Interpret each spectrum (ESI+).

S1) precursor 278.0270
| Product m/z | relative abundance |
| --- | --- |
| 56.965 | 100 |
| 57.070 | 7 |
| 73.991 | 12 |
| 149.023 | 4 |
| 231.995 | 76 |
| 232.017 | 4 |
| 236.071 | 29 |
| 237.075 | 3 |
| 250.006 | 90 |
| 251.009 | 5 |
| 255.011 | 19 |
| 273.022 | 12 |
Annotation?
Not annotated. Observed at 12.2 min.

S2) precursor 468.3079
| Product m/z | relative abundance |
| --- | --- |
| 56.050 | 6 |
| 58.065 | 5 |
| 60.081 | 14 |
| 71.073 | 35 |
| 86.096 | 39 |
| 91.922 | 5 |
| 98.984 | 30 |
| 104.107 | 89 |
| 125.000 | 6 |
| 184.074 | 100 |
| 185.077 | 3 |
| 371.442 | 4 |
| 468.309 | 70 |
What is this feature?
lysophosphatidylcholine; LPC 14:0; C22H46NO7P; [M+H]+. The spectrum gives chain length, not branching or attachment site. Observed at 12.1 min.
Peak formulas, by exact mass: 468.309: precursor; 184.074: C5H15NO4P+; 125.000: C2H6O4P+; 104.107: C5H14NO+; 98.984: H4O4P+; 86.096: C5H12N+; 60.081: C3H10N+; 58.065: C3H8N+; 56.050: C3H6N+

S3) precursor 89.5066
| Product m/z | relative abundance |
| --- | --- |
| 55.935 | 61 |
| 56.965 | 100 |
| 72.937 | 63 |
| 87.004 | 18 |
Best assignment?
Unassigned. Observed at 9.1 min.

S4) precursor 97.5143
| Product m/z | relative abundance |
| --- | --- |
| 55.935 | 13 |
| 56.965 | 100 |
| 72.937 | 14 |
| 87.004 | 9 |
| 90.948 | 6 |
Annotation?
Unassigned. Observed at 10.4 min.

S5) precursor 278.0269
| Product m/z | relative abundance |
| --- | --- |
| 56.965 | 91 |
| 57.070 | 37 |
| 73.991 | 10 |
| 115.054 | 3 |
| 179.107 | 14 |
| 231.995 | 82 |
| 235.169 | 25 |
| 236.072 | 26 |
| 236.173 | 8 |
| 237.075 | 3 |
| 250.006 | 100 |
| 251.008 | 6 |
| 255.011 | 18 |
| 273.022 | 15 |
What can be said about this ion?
No annotation. Observed at 10.3 min.

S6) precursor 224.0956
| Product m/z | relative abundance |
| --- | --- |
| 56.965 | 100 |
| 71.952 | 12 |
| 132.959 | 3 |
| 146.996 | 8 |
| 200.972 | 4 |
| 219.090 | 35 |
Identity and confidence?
No confident match or formula. Observed at 9.8 min.

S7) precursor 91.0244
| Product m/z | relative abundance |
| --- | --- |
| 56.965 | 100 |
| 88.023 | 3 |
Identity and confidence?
No annotation. Observed at 10.7 min.

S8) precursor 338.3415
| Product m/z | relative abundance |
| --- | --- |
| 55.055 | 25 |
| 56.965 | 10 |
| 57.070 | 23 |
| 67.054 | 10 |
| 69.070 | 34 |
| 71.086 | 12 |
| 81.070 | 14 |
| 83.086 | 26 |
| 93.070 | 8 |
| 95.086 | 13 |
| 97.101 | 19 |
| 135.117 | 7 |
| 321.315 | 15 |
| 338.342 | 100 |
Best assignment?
FA 22:1 amide, C22H43NO, [M+H]+ (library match). Compound class: fatty acid amide. Observed at 12.3 min.
Peak formulas, by exact mass: 338.342: precursor; 321.315: C22H41O+ loss of NH3; 135.117: C10H15+; 97.101: C7H13+; 95.086: C7H11+; 93.070: C7H9+; 83.086: C6H11+; 81.070: C6H9+; 71.086: C5H11+; 69.070: C5H9+; 67.054: C5H7+; 57.070: C4H9+; 55.055: C4H7+

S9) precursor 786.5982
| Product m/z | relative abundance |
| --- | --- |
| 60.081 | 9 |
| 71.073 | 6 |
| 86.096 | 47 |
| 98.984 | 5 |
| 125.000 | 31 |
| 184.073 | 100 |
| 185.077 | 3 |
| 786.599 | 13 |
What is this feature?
Fragments are those of a phosphatidylcholine. Mass fits PC 36:2, C44H84NO8P, as [M+H]+. Observed at 9.9 min.
Peak formulas, by exact mass: 786.599: precursor; 184.073: C5H15NO4P+; 125.000: C2H6O4P+; 98.984: H4O4P+; 86.096: C5H12N+; 60.081: C3H10N+

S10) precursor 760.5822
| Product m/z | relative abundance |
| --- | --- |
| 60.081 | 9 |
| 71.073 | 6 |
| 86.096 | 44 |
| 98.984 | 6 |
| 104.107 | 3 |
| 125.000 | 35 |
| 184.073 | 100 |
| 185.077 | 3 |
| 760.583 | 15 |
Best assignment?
PC 34:1, C42H82NO8P, [M+H]+; phosphatidylcholine by its class-specific fragments. Observed at 9.6 min.
Peak formulas, by exact mass: 760.583: precursor; 184.073: C5H15NO4P+; 125.000: C2H6O4P+; 98.984: H4O4P+; 86.096: C5H12N+; 60.081: C3H10N+

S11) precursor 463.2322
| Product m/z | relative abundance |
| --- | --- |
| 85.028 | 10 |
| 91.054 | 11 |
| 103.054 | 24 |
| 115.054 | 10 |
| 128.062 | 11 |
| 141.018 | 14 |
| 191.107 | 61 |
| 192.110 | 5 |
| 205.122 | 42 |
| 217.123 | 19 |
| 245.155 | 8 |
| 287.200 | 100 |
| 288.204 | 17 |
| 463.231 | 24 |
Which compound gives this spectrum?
Composition C25H35O8+; not identified further. (p = 0.91). Observed at 10.9 min.
Peak formulas, by exact mass: 463.231: precursor; 287.200: C19H27O2+; 245.155: C16H21O2+; 217.123: C14H17O2+; 205.122: C13H17O2+; 191.107: C12H15O2+; 141.018: C6H5O4+; 128.062: C10H8+•; 115.054: C9H7+; 103.054: C8H7+; 91.054: C7H7+; 85.028: C4H5O2+

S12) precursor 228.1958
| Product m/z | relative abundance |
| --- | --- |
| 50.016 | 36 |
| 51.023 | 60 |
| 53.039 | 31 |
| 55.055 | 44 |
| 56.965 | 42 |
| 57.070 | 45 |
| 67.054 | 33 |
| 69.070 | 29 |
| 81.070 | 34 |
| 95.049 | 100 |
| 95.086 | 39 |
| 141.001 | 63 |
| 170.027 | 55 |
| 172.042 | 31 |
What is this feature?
Composition C13H26NO2+; not identified further. (p = 0.99). Observed at 10.5 min.
Peak formulas, by exact mass: 95.086: C7H11+; 95.049: C6H7O+; 81.070: C6H9+; 69.070: C5H9+; 67.054: C5H7+; 57.070: C4H9+; 55.055: C4H7+; 53.039: C4H5+; 51.023: C4H3+; 50.016: C4H2+•

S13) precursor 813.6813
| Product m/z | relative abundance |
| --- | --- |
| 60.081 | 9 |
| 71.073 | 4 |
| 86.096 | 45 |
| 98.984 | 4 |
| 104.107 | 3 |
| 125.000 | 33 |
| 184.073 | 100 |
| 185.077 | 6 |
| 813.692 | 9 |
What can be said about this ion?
Lipid: SM 42:2;O2 (C47H93N2O6P, [M+H]+). Observed at 12.1 min.
Peak formulas, by exact mass: 813.692: precursor; 184.073: C5H15NO4P+; 125.000: C2H6O4P+; 98.984: H4O4P+; 86.096: C5H12N+; 60.081: C3H10N+

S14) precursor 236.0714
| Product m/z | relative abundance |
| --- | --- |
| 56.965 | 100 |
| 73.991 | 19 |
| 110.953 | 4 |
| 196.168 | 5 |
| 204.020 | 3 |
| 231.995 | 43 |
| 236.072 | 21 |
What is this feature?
Unknown. Observed at 9.6 min.

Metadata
Sample origin: Homo sapiens
Mass spectrometer: Q Exactive
Material: plasma
Clinical group: first episode psychosis
Title: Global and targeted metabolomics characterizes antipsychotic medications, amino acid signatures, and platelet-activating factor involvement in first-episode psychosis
